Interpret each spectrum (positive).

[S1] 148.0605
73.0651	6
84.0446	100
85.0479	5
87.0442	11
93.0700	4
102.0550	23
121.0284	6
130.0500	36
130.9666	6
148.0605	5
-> Best structure, with high confidence: glutamic acid, NC(CCC(=O)O)C(=O)O (C5H9NO4, [M+H]+). Likely class: Carboxylic acids and derivatives. Observed at 1.0 min.
Peak assignments: m/z 148.0605 precursor; m/z 130.0500 C5H8NO3+; m/z 102.0550 C4H8NO2+; m/z 87.0442 C4H7O2+; m/z 84.0446 C4H6NO+; m/z 73.0651 C4H9O+
Ranked candidates for C5H9NO4 [M+H]+: glutamic acid, NC(CCC(=O)O)C(=O)O 0.91; none of these 0.09

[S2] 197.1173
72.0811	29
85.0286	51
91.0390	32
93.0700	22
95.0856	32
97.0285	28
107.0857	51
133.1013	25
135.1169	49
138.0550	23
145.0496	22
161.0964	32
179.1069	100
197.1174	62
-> Formula only (level 4): ion C11H17O3+; adduct uncertain. Observed at 1.2 min.
Peak assignments: m/z 197.1174 precursor; m/z 179.1069 C11H15O2+; m/z 161.0964 C11H13O+; m/z 135.1169 C10H15+; m/z 133.1013 C10H13+; m/z 107.0857 C8H11+; m/z 97.0285 C5H5O2+; m/z 95.0856 C7H11+; m/z 93.0700 C7H9+; m/z 91.0390 C3H7O3+; m/z 85.0286 C4H5O2+

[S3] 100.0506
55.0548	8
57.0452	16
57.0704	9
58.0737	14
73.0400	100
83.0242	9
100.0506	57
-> Ion C3H6N3O+, likely [M+H]+ of C3H5N3O; structure open. Observed at 1.2 min.
Peak assignments: m/z 100.0506 precursor; m/z 83.0242 C3H3N2O+; m/z 73.0400 C2H5N2O+; m/z 57.0452 C2H5N2+
Ranked candidates for C3H5N3O [M+H]+: cyanomethylurea, N#CCNC(N)=O 0.13; 5-amino-1H-imidazol-4-ol, Nc1[nH]cnc1O 0.07; N=C1OC(=N)C1N (in silico) 0.06; 4-amino-1,3-dihydroimidazol-2-one, Nc1c[nH]c(=O)[nH]1 0.05; 2,5-dihydro-1H-1,3,5-triazin-6-one, O=C1NC=NCN1 0.05; none of these 0.64

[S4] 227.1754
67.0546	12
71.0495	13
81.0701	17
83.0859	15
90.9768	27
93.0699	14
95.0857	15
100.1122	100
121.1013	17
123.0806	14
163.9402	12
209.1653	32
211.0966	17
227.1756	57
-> Ion formula probably C12H23N2O2+. Observed at 1.4 min.
Peak assignments: m/z 227.1756 precursor; m/z 209.1653 C12H21N2O+; m/z 123.0806 C8H11O+; m/z 121.1013 C9H13+; m/z 100.1122 C6H14N+; m/z 95.0857 C7H11+; m/z 93.0699 C7H9+; m/z 83.0859 C6H11+; m/z 81.0701 C6H9+; m/z 71.0495 C4H7O+; m/z 67.0546 C5H7+

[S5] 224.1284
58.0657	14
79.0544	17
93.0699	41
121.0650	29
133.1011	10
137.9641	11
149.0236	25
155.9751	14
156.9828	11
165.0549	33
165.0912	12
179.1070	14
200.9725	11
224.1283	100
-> The ion is C12H18NO3+. Observed at 1.5 min.
Peak assignments: m/z 224.1283 precursor; m/z 179.1070 C11H15O2+; m/z 165.0912 C10H13O2+; m/z 165.0549 C9H9O3+; m/z 133.1011 C10H13+; m/z 121.0650 C8H9O+; m/z 93.0699 C7H9+; m/z 79.0544 C6H7+

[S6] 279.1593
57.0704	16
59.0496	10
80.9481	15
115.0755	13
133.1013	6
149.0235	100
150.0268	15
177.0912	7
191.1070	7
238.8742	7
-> Ion C16H23O4+, likely [M+H]+ of C16H22O4; structure open. Observed at 1.7 min.
Peak assignments: m/z 191.1070 C12H15O2+; m/z 177.0912 C11H13O2+; m/z 149.0235 C8H5O3+; m/z 133.1013 C10H13+; m/z 115.0755 C6H11O2+; m/z 59.0496 C3H7O+; m/z 57.0704 C4H9+
Ranked candidates for C16H22O4 [M+H]+: O=C1CCC2(CC1)OOC1(O2)C2CC3CC(C2)CC1C3 0.27; Dibutyl phthalate, CCCCOC(=O)c1ccccc1C(=O)OCCCC 0.07; CC=Cc1ccc(OCC(C)(C)C(=O)OC)c(OC)c1 0.04; none of these 0.62

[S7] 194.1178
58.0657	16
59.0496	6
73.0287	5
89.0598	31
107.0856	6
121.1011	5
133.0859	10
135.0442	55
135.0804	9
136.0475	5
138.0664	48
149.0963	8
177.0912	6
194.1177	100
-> The ion is C11H16NO2+. Observed at 1.9 min.
Peak assignments: m/z 194.1177 precursor; m/z 177.0912 C11H13O2+; m/z 149.0963 C10H13O+; m/z 135.0804 C9H11O+; m/z 135.0442 C8H7O2+; m/z 121.1011 C9H13+; m/z 107.0856 C8H11+; m/z 73.0287 C3H5O2+; m/z 59.0496 C3H7O+

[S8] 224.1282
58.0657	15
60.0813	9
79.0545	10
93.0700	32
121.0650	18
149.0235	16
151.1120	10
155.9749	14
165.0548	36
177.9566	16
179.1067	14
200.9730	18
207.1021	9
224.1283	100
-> The ion is C12H18NO3+. Observed at 1.9 min.
Peak assignments: m/z 224.1283 precursor; m/z 207.1021 C12H15O3+; m/z 179.1067 C11H15O2+; m/z 165.0548 C9H9O3+; m/z 151.1120 C10H15O+; m/z 121.0650 C8H9O+; m/z 93.0700 C7H9+; m/z 79.0545 C6H7+; m/z 60.0813 C3H10N+; m/z 58.0657 C3H8N+

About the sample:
Species: Homo sapiens
Mass spectrometer: Q Exactive
Material: human milk
